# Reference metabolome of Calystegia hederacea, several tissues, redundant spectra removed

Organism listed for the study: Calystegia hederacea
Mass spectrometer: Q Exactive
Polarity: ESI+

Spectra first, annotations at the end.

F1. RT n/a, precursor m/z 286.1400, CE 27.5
W, ≤ 5 %: [286.1431 [C12H20N3O5+ (precursor)],98.9760,116.0710 [C5H10NO2+],71.0501 [C4H7O+],61.0294 [C2H5O2+],69.0343,56.9657,93.0454,150.0549,72.0816,97.0292]
M, 5–20 %: [254.1497,95.0610 [C5H7N2+],156.0770 [C6H10N3O2+],81.0706 [C6H9+],208.1448 [C11H18N3O+ (loss of CH2O4)],124.0397 [C6H6NO2+],83.0611 [C4H7N2+],236.1393,240.1713,85.0291 [C4H5O2+],190.1339 [C11H16N3+ (loss of CH4O5)],157.0975 [C7H13N2O2+]]
S, 20–50 %: [163.1232 [C10H15N2+]]
VS, > 50 %: [70.0659 [C4H8N+],112.0761 [C6H10NO+],140.0707 [C7H10NO2+],110.0717 [C5H8N3+]]
F2. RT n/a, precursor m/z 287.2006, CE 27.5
M, 5–20 %: [143.0855 [C11H11+],91.0548 [C7H7+],213.1275 [C15H17O+ (loss of C4H10O)],185.1326 [C14H17+],69.0707 [C5H9+],79.0550 [C6H7+],97.0654 [C6H9O+],109.1017 [C8H13+],147.1169 [C11H15+],149.0963 [C10H13O+]]
S, 20–50 %: [119.0858 [C9H11+],105.0703 [C8H9+],107.0860 [C8H11+],131.0856 [C10H11+],121.1015 [C9H13+],159.1169 [C12H15+],173.1327 [C13H17+],81.0706 [C6H9+],95.0861 [C7H11+],95.0497 [C6H7O+],93.0705 [C7H9+],145.1012 [C11H13+],133.1014 [C10H13+],157.1014 [C12H13+],171.1168 [C13H15+],67.0551 [C5H7+]]
VS, > 50 %: [287.2004 [C19H27O2+ (precursor)],269.1901 [C19H25O+ (loss of H2O)]]
F3. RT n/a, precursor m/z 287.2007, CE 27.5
M, 5–20 %: [133.1012 [C10H13+],143.0857 [C11H11+],109.1016 [C8H13+],69.0707 [C5H9+],185.1326 [C14H17+],79.0549 [C6H7+],97.0653 [C6H9O+],109.0651 [C7H9O+],147.1170 [C11H15+]]
S, 20–50 %: [269.1901 [C19H25O+ (loss of H2O)],105.0703 [C8H9+],107.0859 [C8H11+],119.0858 [C9H11+],131.0856 [C10H11+],173.1328 [C13H17+],121.1015 [C9H13+],145.1013 [C11H13+],159.1169 [C12H15+],81.0705 [C6H9+],171.1170 [C13H15+],157.1012 [C12H13+],93.0705 [C7H9+],95.0498 [C6H7O+],67.0551 [C5H7+],95.0861 [C7H11+],213.1277 [C15H17O+ (loss of C4H10O)],91.0548 [C7H7+]]
VS, > 50 %: [287.2004 [C19H27O2+ (precursor)]]
F4. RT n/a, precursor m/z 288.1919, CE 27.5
W, ≤ 5 %: [84.0814 [C5H10N+],98.9759,120.0812,185.1283,69.0343,116.9860,124.0759,56.9658,175.1189]
M, 5–20 %: [132.1021 [C6H14NO2+],171.1129 [C8H15N2O2+],189.1235 [C8H17N2O3+ (loss of C5H9NO)],55.0551 [C4H7+],70.0660 [C4H8N+],157.1335 [C8H17N2O+],118.0867 [C5H12NO2+]]
S, 20–50 %: [143.1180 [C7H15N2O+],157.0974 [C7H13N2O2+]]
VS, > 50 %: [72.0816 [C4H10N+],86.0971 [C5H12N+],129.1025 [C6H13N2O+]]
F5. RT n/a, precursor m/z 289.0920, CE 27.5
W, ≤ 5 %: [85.0291 [C4H5O2+]]
VS, > 50 %: [127.0392 [C6H7O3+]]
F6. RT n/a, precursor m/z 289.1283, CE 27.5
W, ≤ 5 %: [73.0657 [C4H9O+],171.0655 [C8H11O4+],227.0912,185.0813,211.0963,167.0703,85.0655,127.0392,245.1017]
M, 5–20 %: [129.0550 [C6H9O3+],101.0602 [C5H9O2+],69.0343 [C4H5O+],57.0344 [C3H5O+],85.0291 [C4H5O2+],95.0498 [C6H7O+]]
S, 20–50 %: [55.0552 [C4H7+]]
VS, > 50 %: [111.0445 [C6H7O2+],83.0499 [C5H7O+]]
F7. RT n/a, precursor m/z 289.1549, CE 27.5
M, 5–20 %: [159.0805 [C11H11O+],91.0548 [C7H7+],120.0811 [C8H10N+],119.0859 [C9H11+],57.0344 [C3H5O+],81.0706 [C6H9+],148.0757 [C9H10NO+],124.0759 [C7H10NO+],79.0550 [C6H7+],271.1701,109.0652 [C7H9O+],93.0705 [C7H9+],105.0704 [C8H9+],67.0551 [C5H7+],95.0861 [C7H11+],135.0806 [C9H11O+],107.0860 [C8H11+],136.0758 [C8H10NO+],95.0497 [C6H7O+],55.0551 [C4H7+],134.0604 [C8H8NO+],217.1227 [C14H17O2+ (loss of C2H4N2O)],121.0651 [C8H9O+],233.1537 [C15H21O2+ (loss of CN2O)]]
S, 20–50 %: [107.0496 [C7H7O+],271.1442 [C16H19N2O2+ (loss of H2O)]]
VS, > 50 %: [164.0707 [C9H10NO2+],289.1544 [C16H21N2O3+ (precursor)]]
F8. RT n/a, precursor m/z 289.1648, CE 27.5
M, 5–20 %: [119.0858 [C9H11+],189.1274 [C13H17O+],99.0446 [C5H7O2+],83.0499 [C5H7O+],207.1381 [C13H19O2+ (loss of CH6O4)],165.1280 [C11H17O+],95.0497 [C6H7O+],79.0550 [C6H7+]]
S, 20–50 %: [93.0705 [C7H9+],147.1169 [C11H15+],81.0706 [C6H9+],211.1333 [C12H19O3+ (loss of C2H6O3)],95.0861 [C7H11+],105.0704 [C8H9+],193.1227 [C12H17O2+ (loss of C2H8O4)],175.1121 [C12H15O+],199.1121 [C14H15O+ (loss of H10O5)],107.0860 [C8H11+],109.0652 [C7H9O+],97.0654 [C6H9O+],133.1014 [C10H13+],111.0809 [C7H11O+],139.0756 [C8H11O2+],169.1226 [C10H17O2+]]
VS, > 50 %: [235.1330 [C14H19O3+ (loss of 3 H2O)],217.1225 [C14H17O2+ (loss of H8O4)],121.0651 [C8H9O+],253.1437 [C14H21O4+ (loss of 2 H2O)]]
F9. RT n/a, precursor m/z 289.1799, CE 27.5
W, ≤ 5 %: [131.0858 [C10H11+],107.0858 [C8H11+],253.1591 [C18H21O+ (loss of 2 H2O)],215.1433 [C15H19O+ (loss of C3H6O2)],97.1017 [C7H13+],173.0963 [C12H13O+],161.0964 [C11H13O+]]
M, 5–20 %: [57.0344 [C3H5O+],79.0549 [C6H7+],55.0552 [C4H7+],233.1540 [C15H21O2+ (loss of C3H4O)],119.0859 [C9H11+],91.0549 [C7H7+],67.0551 [C5H7+],135.0807 [C9H11O+],105.0703 [C8H9+],117.0703 [C9H9+],88.0764,107.0497 [C7H7O+],81.0706 [C6H9+],93.0705 [C7H9+],121.0651 [C8H9O+],147.0806 [C10H11O+],160.0884 [C11H12O+•],145.0648 [C10H9O+]]
S, 20–50 %: [159.0807 [C11H11O+],271.1695 [C18H23O2+ (loss of H2O)]]
VS, > 50 %: [289.1800 [C18H25O3+ (precursor)]]
F10. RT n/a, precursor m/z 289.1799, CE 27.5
M, 5–20 %: [93.0705 [C7H9+],125.0964 [C8H13O+],83.0862 [C6H11+],131.0858 [C10H11+],159.0806 [C11H11O+],69.0708 [C5H9+],135.0806 [C9H11O+],115.0545 [C9H7+],157.1013 [C12H13+],133.1014 [C10H13+],143.0857 [C11H11+],145.1014 [C11H13+],95.0860 [C7H11+],253.1594 [C18H21O+ (loss of 2 H2O)],83.0498 [C5H7O+]]
S, 20–50 %: [55.0551 [C4H7+],289.1801 [C18H25O3+ (precursor)],79.0549 [C6H7+],67.0551 [C5H7+],81.0706 [C6H9+],91.0548 [C7H7+],119.0859 [C9H11+],105.0704 [C8H9+],107.0858 [C8H11+],97.1017 [C7H13+]]
VS, > 50 %: [271.1693 [C18H23O2+ (loss of H2O)],117.0702 [C9H9+],145.0649 [C10H9O+]]
F11. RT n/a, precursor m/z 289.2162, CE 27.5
W, ≤ 5 %: [109.1017 [C8H13+],157.1016 [C12H13+],83.0499 [C5H7O+],121.1013 [C9H13+],171.1168 [C13H15+]]
M, 5–20 %: [81.0706 [C6H9+],145.1013 [C11H13+],131.0857 [C10H11+],55.0551 [C4H7+],95.0862 [C7H11+],93.0705 [C7H9+],67.0551 [C5H7+],79.0550 [C6H7+],69.0707 [C5H9+],257.1900 [C18H25O+ (loss of CH4O)],159.1170 [C12H15+],107.0859 [C8H11+],117.0702 [C9H9+],173.1327 [C13H17+],161.1329 [C12H17+],239.1794 [C18H23+ (loss of CH6O2)],83.0864 [C6H11+]]
S, 20–50 %: [133.1013 [C10H13+],119.0858 [C9H11+],91.0549 [C7H7+],147.1169 [C11H15+]]
VS, > 50 %: [289.2162 [C19H29O2+ (precursor)],105.0704 [C8H9+]]
F12. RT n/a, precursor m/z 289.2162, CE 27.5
M, 5–20 %: [81.0706 [C6H9+],55.0551 [C4H7+],67.0550 [C5H7+],93.0705 [C7H9+],117.0702 [C9H9+],79.0549 [C6H7+],95.0861 [C7H11+],69.0707 [C5H9+],173.1329 [C13H17+],239.1796 [C18H23+ (loss of CH6O2)],83.0862 [C6H11+],161.1325 [C12H17+],107.0860 [C8H11+],157.1012 [C12H13+],147.0806 [C10H11O+],109.1018 [C8H13+],171.1167 [C13H15+],121.1013 [C9H13+]]
S, 20–50 %: [91.0548 [C7H7+],147.1170 [C11H15+],133.1013 [C10H13+],145.1013 [C11H13+],257.1901 [C18H25O+ (loss of CH4O)],159.1172 [C12H15+],131.0858 [C10H11+]]
VS, > 50 %: [289.2161 [C19H29O2+ (precursor)],105.0703 [C8H9+],119.0858 [C9H11+]]
F13. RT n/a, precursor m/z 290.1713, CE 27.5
W, ≤ 5 %: [98.9759,203.1393 [C9H19N2O3+ (loss of C3H5NO2)],159.0770 [C6H11N2O3+],131.0811 [C5H11N2O2+],85.0291,98.0606 [C5H8NO+],84.0815 [C5H10N+],56.9657]
M, 5–20 %: [87.0559 [C3H7N2O+],127.0392,128.1073 [C7H14NO+],128.0424,74.0609 [C3H8NO+],120.0658 [C4H10NO3+],272.1609 [C12H22N3O4+ (loss of H2O)],171.1131 [C8H15N2O2+]]
S, 20–50 %: [201.1234 [C9H17N2O3+ (loss of C3H7NO2)],143.1180 [C7H15N2O+],60.0453 [C2H6NO+]]
VS, > 50 %: [86.0971 [C5H12N+],173.1287 [C8H17N2O2+]]
F14. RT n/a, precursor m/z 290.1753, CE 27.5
W, ≤ 5 %: [135.1172 [C10H15+],69.0708 [C5H9+],267.0914,82.0659 [C5H8N+],93.0704 [C7H9+],137.0596,56.0503,107.0858,79.0550,95.0859,267.1383,93.0342,81.0705,55.0550,57.0708,74.0608,285.1009]
M, 5–20 %: [226.1115,242.2480,88.0763 [C4H10NO+],67.0551 [C5H7+],111.0444 [C6H7O2+],244.1217,290.1773 [C17H24NO3+ (precursor)],56.9657]
S, 20–50 %: [110.0604 [C6H8NO+]]
VS, > 50 %: [138.0550 [C7H8NO2+]]
F15. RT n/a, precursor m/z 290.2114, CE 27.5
W, ≤ 5 %: [158.9965,116.9864,56.9656,173.0123,69.0708 [C5H9+],73.0292 [C3H5O2+],244.9969,107.0860 [C8H11+],93.0704 [C7H9+],267.0903,95.0863 [C7H11+],132.0811 [C9H10N+],177.0074,146.0959 [C10H12N+],105.0702 [C8H9+],191.0223,81.0705 [C6H9+],119.0859 [C9H11+],112.9913,57.0708 [C4H9+],85.0291 [C4H5O2+],126.0553 [C6H8NO2+],131.0016]
M, 5–20 %: [98.9759,84.0451 [C4H6NO+],118.0655 [C8H8N+]]
S, 20–50 %: [176.1435 [C12H18N+]]
VS, > 50 %: [290.2115 [C18H28NO2+ (precursor)]]
F16. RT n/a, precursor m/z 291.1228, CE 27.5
W, ≤ 5 %: [135.0441,179.0338]
M, 5–20 %: [190.0263 [C10H6O4+•],162.0313 [C9H6O3+•],208.0368 [C10H8O5+•],107.0497 [C7H7O+],163.0392 [C9H7O3+],207.0288 [C10H7O5+ (loss of C6H12)]]
VS, > 50 %: [223.0602 [C11H11O5+ (loss of C5H8)]]
F17. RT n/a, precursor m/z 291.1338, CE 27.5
W, ≤ 5 %: [79.0551 [C6H7+],137.0231 [C7H5O3+],55.0551 [C4H7+],91.0548 [C7H7+],83.0498 [C5H7O+]]
M, 5–20 %: [245.1286 [C14H17N2O2+ (loss of CH2O2)],154.0499 [C7H8NO3+],138.0915 [C8H12NO+],242.1047 [C14H14N2O2+•],246.1124 [C14H16NO3+ (loss of CH3NO)],243.1134 [C14H15N2O2+ (loss of CH4O2)],241.0975 [C14H13N2O2+ (loss of CH6O2)],93.0704 [C7H9+],124.0760 [C7H10NO+],119.0856 [C9H11+],227.0818 [C13H11N2O2+ (loss of C2H8O2)],274.1075 [C15H16NO4+ (loss of NH3)],67.0551 [C5H7+],255.1133 [C15H15N2O2+ (loss of 2 H2O)],107.0861 [C8H11+],121.1015 [C9H13+],200.1082 [C13H14NO+ (loss of C2H5NO3)],227.1181 [C14H15N2O+ (loss of CH2O2 + H2O)],244.1212 [C14H16N2O2+•],81.0706 [C6H9+]]
S, 20–50 %: [228.1023 [C14H14NO2+ (loss of CH5NO2)],273.1236 [C15H17N2O3+ (loss of H2O)]]
VS, > 50 %: [291.1341 [C15H19N2O4+ (precursor)]]
F18. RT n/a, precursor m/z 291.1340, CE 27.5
W, ≤ 5 %: [93.0705 [C7H9+],137.0233 [C7H5O3+],227.1176 [C14H15N2O+ (loss of CH2O2 + H2O)],203.1184 [C12H15N2O+ (loss of C3H4O3)],67.0551 [C5H7+],119.0858 [C9H11+],83.0500 [C5H7O+],212.0934]
M, 5–20 %: [245.1285 [C14H17N2O2+ (loss of CH2O2)],154.0500 [C7H8NO3+],138.0916 [C8H12NO+],242.1048 [C14H14N2O2+•],243.1132 [C14H15N2O2+ (loss of CH4O2)],241.0973 [C14H13N2O2+ (loss of CH6O2)],246.1129 [C14H16NO3+ (loss of CH3NO)],274.1072 [C15H16NO4+ (loss of NH3)],244.1207 [C14H16N2O2+•],227.0821 [C13H11N2O2+ (loss of C2H8O2)],200.1081 [C13H14NO+ (loss of C2H5NO3)],255.1131 [C15H15N2O2+ (loss of 2 H2O)],136.0396 [C7H6NO2+],124.0759 [C7H10NO+],231.1139 [C13H15N2O2+ (loss of C2H4O2)],217.1345 [C13H17N2O+ (loss of C2H2O3)],213.1022 [C13H13N2O+ (loss of C2H6O3)]]
S, 20–50 %: [228.1023 [C14H14NO2+ (loss of CH5NO2)],273.1237 [C15H17N2O3+ (loss of H2O)]]
VS, > 50 %: [291.1340 [C15H19N2O4+ (precursor)]]
F19. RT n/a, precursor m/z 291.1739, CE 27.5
W, ≤ 5 %: [273.1237]
M, 5–20 %: [61.0115 [C2H5S+]]
S, 20–50 %: [291.1731 [C13H27N2O3S+ (precursor)]]
VS, > 50 %: [132.0843 [C6H14NS+],84.0815 [C5H10N+]]
F20. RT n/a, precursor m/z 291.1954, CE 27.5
M, 5–20 %: [67.0551 [C5H7+],107.0860 [C8H11+],55.0551 [C4H7+],273.1853 [C18H25O2+ (loss of H2O)],121.1016 [C9H13+],105.0703 [C8H9+],69.0707 [C5H9+],119.0860 [C9H11+],135.1170 [C10H15+],109.0653 [C7H9O+],123.0807 [C8H11O+],83.0862 [C6H11+],133.1013 [C10H13+],111.0810 [C7H11O+],135.0806 [C9H11O+],107.0496 [C7H7O+],131.0856 [C10H11+],149.0961 [C10H13O+],71.0499 [C4H7O+],95.0497 [C6H7O+],145.1012 [C11H13+],109.1016 [C8H13+]]
S, 20–50 %: [93.0705 [C7H9+],81.0706 [C6H9+],79.0550 [C6H7+],95.0862 [C7H11+],91.0549 [C7H7+]]
VS, > 50 %: [291.1956 [C18H27O3+ (precursor)]]
F21. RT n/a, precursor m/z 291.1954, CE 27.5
M, 5–20 %: [125.0962 [C8H13O+],83.0862 [C6H11+],143.0857 [C11H11+],55.0187 [C3H3O+],255.1754 [C18H23O+ (loss of 2 H2O)],189.1122,83.0498 [C5H7O+],95.0497 [C6H7O+],121.0650 [C8H9O+],95.0861 [C7H11+]]
S, 20–50 %: [147.0805 [C10H11O+],55.0551 [C4H7+],79.0550 [C6H7+],117.0703 [C9H9+],67.0551 [C5H7+],131.0858 [C10H11+],145.1013 [C11H13+],135.0806 [C9H11O+],93.0705 [C7H9+],107.0860 [C8H11+],105.0703 [C8H9+],97.1016 [C7H13+],107.0496 [C7H7O+]]
VS, > 50 %: [273.1850 [C18H25O2+ (loss of H2O)],291.1955 [C18H27O3+ (precursor)],119.0858 [C9H11+],91.0548 [C7H7+],81.0706 [C6H9+]]
F22. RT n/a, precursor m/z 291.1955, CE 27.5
M, 5–20 %: [67.0551 [C5H7+],135.0806 [C9H11O+],105.0704 [C8H9+],81.0342 [C5H5O+],111.0445,109.0652 [C7H9O+],107.0860 [C8H11+],119.0859 [C9H11+],55.0187 [C3H3O+],55.0551 [C4H7+],97.0654 [C6H9O+],131.0858 [C10H11+],95.0497 [C6H7O+],121.0653 [C8H9O+],83.0499 [C5H7O+],117.0702 [C9H9+],121.1014 [C9H13+],133.1013 [C10H13+]]
S, 20–50 %: [149.0962 [C10H13O+],79.0550 [C6H7+],91.0548 [C7H7+],93.0704 [C7H9+],95.0861 [C7H11+],81.0706 [C6H9+],273.1848 [C18H25O2+ (loss of H2O)],69.0707 [C5H9+]]
VS, > 50 %: [291.1955 [C18H27O3+ (precursor)],107.0496 [C7H7O+]]

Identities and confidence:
F1 (286.1400): Ion C12H20N3O5+, likely [M+H]+ of C12H19N3O5; structure open.
F2 (287.2006): The ion is C19H27O2+. Confidence 1.00.
F3 (287.2007): The ion is C19H27O2+. Confidence 1.00.
F4 (288.1919): Ion C13H26N3O4+, likely [M+H]+ of C13H25N3O4; structure open. Likely class: Carboxylic acids and derivatives.
Possible structures for C13H25N3O4 [M+H]+ (probability): 31% Gly-Val-Leu, CC(C)CC(NC(=O)C(NC(=O)CN)C(C)C)C(=O)O; 7% Gly-Val-Ile, CCC(C)C(NC(=O)C(NC(=O)CN)C(C)C)C(=O)O; 62% not listed
F5 (289.0920): The ion is C12H17O8+.
F6 (289.1283): The ion is C13H21O7+. Confidence 1.00.
F7 (289.1549): The ion is C16H21N2O3+. Confidence 0.96.
F8 (289.1648): Ion C14H25O6+, likely [M+H]+ of C14H24O6; structure open.
Possible structures for C14H24O6 [M+H]+ (probability): 30% 3,10-dihydroxy-4,9-dimethyldodec-6-enedioic acid, CC(CC=CCC(C)C(O)CC(=O)O)C(O)CC(=O)O; 70% not listed
F9 (289.1799): The ion is C18H25O3+. Confidence 1.00.
F10 (289.1799): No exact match. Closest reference: FA 18:4;O ([M+H]+ 293.2111), shifted by -4.0313 (-H4). So [M+H]+ of C18H24O3. Most simply four fewer hydrogens (two more double bonds or rings), position undetermined. The scaffold is a hypothesis.
F11 (289.2162): The ion is C19H29O2+. Confidence 1.00.
F12 (289.2162): The ion is C19H29O2+.
F13 (290.1713): Level 3: related to the [M+H]+ ion of Ser-Ile, CCC(C)C(NC(=O)C(N)CO)C(=O)O, with +C3H5NO (+71.0371 Da). Ion C12H24N3O5+, neutral C12H23N3O5. The scaffold is a hypothesis.
F14 (290.1753): The ion is C17H24NO3+. Confidence 1.00.
F15 (290.2114): The ion is C18H28NO2+. Confidence 0.97.
F16 (291.1228): Ion C16H19O5+, likely [M+H]+ of C16H18O5; structure open. Likely class: Coumarins and derivatives.
Possible structures for C16H18O5 [M+H]+ (probability): 26% COc1cc2ccc(=O)oc2c(OC)c1OCC=C(C)C; 4% artanin, COc1cc(OC)c2ccc(=O)oc2c1OCC=C(C)C; 4% 5,8-dimethoxy-7-(3-methylbut-2-enoxy)chromen-2-one, COc1cc(OCC=C(C)C)c(OC)c2oc(=O)ccc12; 4% Neoartanin, COc1cc(OCC=C(C)C)c2ccc(=O)oc2c1OC; 62% not listed
F17 (291.1338): The ion is C15H19N2O4+. Confidence 1.00.
F18 (291.1340): Ion C15H19N2O4+, likely [M+H]+ of C15H18N2O4; structure open. Confidence 0.77.
F19 (291.1739): Ion C13H27N2O3S+, likely [M+H]+ of C13H26N2O3S; structure open. Likely class: Carboxylic acids and derivatives.
F20 (291.1954): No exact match. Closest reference: FA 18:3;O2 ([M+H-H2O]+ 293.2111), shifted by -2.0157 (-H2). Ion formula C18H27O3+. The link is tentative.
F21 (291.1954): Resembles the [M+H]+ spectrum of FA 18:4;O (m/z 293.2111); the precursor differs by -H2. That gives C18H26O3 ([M+H]+). Most simply two fewer hydrogens (one more ring or double bond), position undetermined. The formula is firmer than the structure.
F22 (291.1955): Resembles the [M+H-H2O]+ spectrum of FA 18:3;O2 (m/z 293.2111); the precursor differs by -H2. Ion formula C18H27O3+. The link is tentative.
